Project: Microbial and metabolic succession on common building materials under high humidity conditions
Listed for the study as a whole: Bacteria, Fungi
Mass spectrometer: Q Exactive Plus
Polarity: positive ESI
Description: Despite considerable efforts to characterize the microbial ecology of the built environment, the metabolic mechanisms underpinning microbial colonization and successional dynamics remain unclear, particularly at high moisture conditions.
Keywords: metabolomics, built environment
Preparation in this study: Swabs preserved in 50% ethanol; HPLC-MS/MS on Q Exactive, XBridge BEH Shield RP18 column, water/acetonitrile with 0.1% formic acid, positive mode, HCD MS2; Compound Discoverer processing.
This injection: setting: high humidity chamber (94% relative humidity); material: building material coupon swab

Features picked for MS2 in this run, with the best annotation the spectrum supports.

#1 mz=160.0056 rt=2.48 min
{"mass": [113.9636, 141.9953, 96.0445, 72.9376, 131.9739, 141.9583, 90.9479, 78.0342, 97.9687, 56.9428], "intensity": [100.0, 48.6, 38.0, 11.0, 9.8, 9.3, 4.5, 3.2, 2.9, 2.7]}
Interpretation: Likely formula C5H5NO3S ([M+H]+, ion C5H6NO3S+).
Structure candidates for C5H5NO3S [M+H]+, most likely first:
- pyridine-2-sulfonic acid, O=S(=O)(O)c1ccccn1 (34%)
- none of these (66%)

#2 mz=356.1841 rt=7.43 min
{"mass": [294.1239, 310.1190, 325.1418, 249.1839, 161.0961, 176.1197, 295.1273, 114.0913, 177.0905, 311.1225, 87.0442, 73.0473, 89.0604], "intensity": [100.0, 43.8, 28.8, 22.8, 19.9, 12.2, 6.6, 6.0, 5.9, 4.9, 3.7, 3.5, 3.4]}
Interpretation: Assigned ions: 325.1418 C20H21O4+, 161.0961 C11H13O+, 114.0913 C6H12NO+. Composition C21H26NO4+; not identified further.

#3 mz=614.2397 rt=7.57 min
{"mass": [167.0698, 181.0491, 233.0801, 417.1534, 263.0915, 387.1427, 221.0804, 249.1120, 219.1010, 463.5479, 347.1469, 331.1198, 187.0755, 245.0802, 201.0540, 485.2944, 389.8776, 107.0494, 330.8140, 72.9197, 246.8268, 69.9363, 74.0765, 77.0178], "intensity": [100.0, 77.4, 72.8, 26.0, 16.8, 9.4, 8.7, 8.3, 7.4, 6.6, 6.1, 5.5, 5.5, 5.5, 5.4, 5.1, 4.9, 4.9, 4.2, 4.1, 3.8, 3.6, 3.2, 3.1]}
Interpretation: Fragment formulas: 417.1534 C22H25O8+, 387.1427 C21H23O7+, 263.0915 C14H15O5+, 233.0801 C13H13O4+, 181.0491 C9H9O4+, 167.0698 C9H11O3+. Likely formula C28H36O14 ([M+NH4]+, ion C28H40NO14+).

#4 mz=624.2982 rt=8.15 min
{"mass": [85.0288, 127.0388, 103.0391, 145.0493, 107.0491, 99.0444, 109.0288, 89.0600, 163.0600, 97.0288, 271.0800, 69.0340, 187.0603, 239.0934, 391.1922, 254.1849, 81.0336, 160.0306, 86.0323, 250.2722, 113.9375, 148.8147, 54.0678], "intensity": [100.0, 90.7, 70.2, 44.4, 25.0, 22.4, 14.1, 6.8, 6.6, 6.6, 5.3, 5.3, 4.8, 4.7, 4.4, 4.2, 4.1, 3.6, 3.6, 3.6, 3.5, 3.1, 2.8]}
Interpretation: Assigned ions: 127.0388 C6H7O3+, 85.0288 C4H5O2+. Likely formula C31H42O12 ([M+NH4]+, ion C31H46NO12+). Class: Saccharolipids.
Structure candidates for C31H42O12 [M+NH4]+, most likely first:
- CC(O)(CC(=O)O)CC(=O)OCC1OC(OC(CCCCc2ccc(O)cc2)CCc2ccc(O)cc2)C(O)C(O)C1O (in silico) (15%)
- none of these (85%)

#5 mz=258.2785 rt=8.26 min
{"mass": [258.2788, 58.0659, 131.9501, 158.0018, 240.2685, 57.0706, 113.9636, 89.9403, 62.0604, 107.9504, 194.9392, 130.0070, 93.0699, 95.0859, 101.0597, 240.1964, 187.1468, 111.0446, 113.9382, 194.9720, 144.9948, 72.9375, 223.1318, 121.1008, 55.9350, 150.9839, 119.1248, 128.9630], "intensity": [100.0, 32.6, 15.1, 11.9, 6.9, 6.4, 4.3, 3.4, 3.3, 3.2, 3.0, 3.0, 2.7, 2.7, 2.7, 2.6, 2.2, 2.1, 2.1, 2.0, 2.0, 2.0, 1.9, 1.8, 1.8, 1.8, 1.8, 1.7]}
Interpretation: Main product ions: 240.2685 C16H34N+, 95.0859 C7H11+, 62.0604 C2H8NO+, 58.0659 C3H8N+, 57.0706 C4H9+. Composition C16H36NO+; not identified further.

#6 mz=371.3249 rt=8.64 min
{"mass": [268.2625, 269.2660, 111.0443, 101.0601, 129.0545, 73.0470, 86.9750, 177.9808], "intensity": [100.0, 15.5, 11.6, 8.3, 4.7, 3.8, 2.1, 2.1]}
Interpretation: Main product ions: 268.2625 C17H34NO+, 129.0545 C6H9O3+, 111.0443 C6H7O2+, 101.0601 C5H9O2+. Composition C21H43N2O3+; not identified further.

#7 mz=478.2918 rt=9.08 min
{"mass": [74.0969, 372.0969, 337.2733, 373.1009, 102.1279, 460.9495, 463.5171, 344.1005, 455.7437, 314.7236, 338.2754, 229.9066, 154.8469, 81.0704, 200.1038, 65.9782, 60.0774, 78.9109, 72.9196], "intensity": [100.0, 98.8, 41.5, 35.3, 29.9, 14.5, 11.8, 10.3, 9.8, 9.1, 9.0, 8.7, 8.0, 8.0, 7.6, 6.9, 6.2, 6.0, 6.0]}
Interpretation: Fragment formulas: 337.2733 C21H37O3+, 74.0969 C4H12N+. Fragments are those of a lysophosphatidylethanolamine. Mass fits LPE 18:2, C23H44NO7P, as [M+H]+.

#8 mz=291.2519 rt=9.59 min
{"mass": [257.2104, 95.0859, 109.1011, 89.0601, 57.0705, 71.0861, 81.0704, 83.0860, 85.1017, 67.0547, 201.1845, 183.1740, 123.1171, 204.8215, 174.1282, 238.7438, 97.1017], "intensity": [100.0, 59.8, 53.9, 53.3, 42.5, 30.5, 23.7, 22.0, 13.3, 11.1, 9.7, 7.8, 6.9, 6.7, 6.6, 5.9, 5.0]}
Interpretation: Peaks explained: 257.2104 C15H29O3+, 109.1011 C8H13+, 95.0859 C7H11+, 81.0704 C6H9+, 71.0861 C5H11+, 57.0705 C4H9+. Likely formula C16H34O4 ([M+H]+, ion C16H35O4+).
Structure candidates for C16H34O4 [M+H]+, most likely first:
- 2-[2-(2-decoxyethoxy)ethoxy]ethanol, CCCCCCCCCCOCCOCCOCCO (24%)
- Luperox 101, CC(C)(C)OOC(C)(C)CCC(C)(C)OOC(C)(C)C (8%)
- none of these (68%)

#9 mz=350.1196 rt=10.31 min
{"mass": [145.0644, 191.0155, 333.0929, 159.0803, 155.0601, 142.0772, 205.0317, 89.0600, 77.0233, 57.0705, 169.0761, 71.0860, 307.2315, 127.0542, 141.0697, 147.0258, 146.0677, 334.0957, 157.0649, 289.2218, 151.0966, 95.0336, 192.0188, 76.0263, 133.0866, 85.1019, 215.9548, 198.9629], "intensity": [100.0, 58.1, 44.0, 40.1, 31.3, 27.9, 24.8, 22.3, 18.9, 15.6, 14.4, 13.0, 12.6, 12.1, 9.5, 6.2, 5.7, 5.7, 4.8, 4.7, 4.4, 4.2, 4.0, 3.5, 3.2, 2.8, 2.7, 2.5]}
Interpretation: Main product ions: 333.0929 C21H17O2S+, 205.0317 C11H9O2S+, 191.0155 C10H7O2S+, 159.0803 C11H11O+, 145.0644 C10H9O+, 57.0705 C4H9+. Likely formula C21H16O2S ([M+NH4]+, ion C21H20NO2S+).
Structure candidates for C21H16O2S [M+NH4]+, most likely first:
- Cc1ccc(S(=O)(=O)c2cccc3ccccc23)c2ccccc12 (in silico) (8%)
- Cc1ccc2cc(S(=O)(=O)c3ccc4ccccc4c3)ccc2c1 (in silico) (6%)
- none of these (86%)

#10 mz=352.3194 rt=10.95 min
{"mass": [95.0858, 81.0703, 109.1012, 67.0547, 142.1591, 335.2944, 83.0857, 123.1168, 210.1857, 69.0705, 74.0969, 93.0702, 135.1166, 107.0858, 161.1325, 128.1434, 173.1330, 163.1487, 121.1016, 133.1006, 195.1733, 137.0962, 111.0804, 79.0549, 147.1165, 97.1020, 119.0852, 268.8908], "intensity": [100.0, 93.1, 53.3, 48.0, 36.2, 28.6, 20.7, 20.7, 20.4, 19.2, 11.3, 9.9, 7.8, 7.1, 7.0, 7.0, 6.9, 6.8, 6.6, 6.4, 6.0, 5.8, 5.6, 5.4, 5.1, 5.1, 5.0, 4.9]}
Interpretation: Fragments: 109.1012 C8H13+, 95.0858 C7H11+, 81.0703 C6H9+, 67.0547 C5H7+. Composition C22H42NO2+; not identified further.

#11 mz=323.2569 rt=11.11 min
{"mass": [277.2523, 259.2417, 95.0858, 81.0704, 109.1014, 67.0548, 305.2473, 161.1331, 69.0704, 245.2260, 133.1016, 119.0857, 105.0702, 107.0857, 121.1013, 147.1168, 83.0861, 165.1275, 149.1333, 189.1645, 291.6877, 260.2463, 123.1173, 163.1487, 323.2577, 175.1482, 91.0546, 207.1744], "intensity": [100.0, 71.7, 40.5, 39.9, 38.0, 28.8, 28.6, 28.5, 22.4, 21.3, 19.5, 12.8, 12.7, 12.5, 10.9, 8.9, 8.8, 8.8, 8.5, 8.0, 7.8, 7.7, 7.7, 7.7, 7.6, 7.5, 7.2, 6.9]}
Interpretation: Peaks explained: 277.2523 C19H33O+, 259.2417 C19H31+. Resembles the [M+H-2H2O]+ spectrum of bempedoic acid (CC(C)(CCCCCC(O)CCCCCC(C)(C)C(=O)O)C(=O)O, m/z 309.2424); the precursor differs by +CH2. Ion formula C20H35O3+. Likely change: one more CH2 (methylated form or homolog). Treat the relationship as a lead only.

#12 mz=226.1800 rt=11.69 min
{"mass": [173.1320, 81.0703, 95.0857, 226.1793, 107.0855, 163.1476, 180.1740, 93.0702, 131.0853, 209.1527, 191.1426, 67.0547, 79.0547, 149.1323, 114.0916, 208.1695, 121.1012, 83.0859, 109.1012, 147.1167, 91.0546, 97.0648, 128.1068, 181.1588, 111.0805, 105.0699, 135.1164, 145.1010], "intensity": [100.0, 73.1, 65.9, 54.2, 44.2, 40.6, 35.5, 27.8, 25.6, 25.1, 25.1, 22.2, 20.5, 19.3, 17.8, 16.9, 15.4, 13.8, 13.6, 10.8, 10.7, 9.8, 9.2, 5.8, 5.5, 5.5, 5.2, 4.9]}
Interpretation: Fragments: 173.1320 C13H17+, 107.0855 C8H11+, 95.0857 C7H11+, 81.0703 C6H9+. Level 3: related to the [M+H-H2O]+ ion of Brassylic acid, O=C(O)CCCCCCCCCCCC(=O)O, with +HN -O (-0.9840 Da). That gives C13H24NO2+. Treat the relationship as a lead only.

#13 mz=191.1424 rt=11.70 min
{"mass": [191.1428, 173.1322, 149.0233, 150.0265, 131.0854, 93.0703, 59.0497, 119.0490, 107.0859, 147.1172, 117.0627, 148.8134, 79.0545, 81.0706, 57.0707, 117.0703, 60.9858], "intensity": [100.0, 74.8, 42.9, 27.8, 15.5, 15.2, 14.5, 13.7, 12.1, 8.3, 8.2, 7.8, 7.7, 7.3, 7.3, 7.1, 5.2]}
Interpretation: Fragments: 173.1322 C13H17+, 131.0854 C10H11+, 93.0703 C7H9+, 59.0497 C3H7O+. Composition C13H19O+; not identified further.

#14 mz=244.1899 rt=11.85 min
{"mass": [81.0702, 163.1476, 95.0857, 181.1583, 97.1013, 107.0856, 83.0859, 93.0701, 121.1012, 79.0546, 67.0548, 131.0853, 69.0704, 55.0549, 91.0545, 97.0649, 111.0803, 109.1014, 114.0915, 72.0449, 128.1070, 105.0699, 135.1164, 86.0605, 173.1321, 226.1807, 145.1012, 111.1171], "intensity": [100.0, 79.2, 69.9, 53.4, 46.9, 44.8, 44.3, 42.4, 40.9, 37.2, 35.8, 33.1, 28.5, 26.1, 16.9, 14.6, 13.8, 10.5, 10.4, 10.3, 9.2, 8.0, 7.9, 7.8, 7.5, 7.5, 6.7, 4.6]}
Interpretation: Fragment formulas: 163.1476 C12H19+, 95.0857 C7H11+, 81.0702 C6H9+. Level 3: related to the [M+H]+ ion of Brassylic acid, O=C(O)CCCCCCCCCCCC(=O)O, with +HN -O (-0.9840 Da). So [M+H]+ of C13H25NO3. Suggests O replaced by NH (such as acid to amide). The scaffold is a hypothesis.

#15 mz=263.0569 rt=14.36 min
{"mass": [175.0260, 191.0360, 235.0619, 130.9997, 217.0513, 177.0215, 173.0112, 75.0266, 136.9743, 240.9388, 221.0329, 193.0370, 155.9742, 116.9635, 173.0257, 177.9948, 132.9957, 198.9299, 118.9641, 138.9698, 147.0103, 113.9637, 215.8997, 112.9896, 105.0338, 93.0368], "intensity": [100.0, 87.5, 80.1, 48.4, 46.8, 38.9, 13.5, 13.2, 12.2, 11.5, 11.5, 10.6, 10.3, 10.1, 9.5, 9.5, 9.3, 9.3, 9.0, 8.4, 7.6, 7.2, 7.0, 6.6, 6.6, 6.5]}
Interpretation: Peaks explained: 235.0619 C12H12ClN2O+, 191.0360 C10H8ClN2+, 175.0260 C6H8ClN2O2+, 130.9997 C4H4ClN2O+. Tentative composition C13H12ClN2O2+.
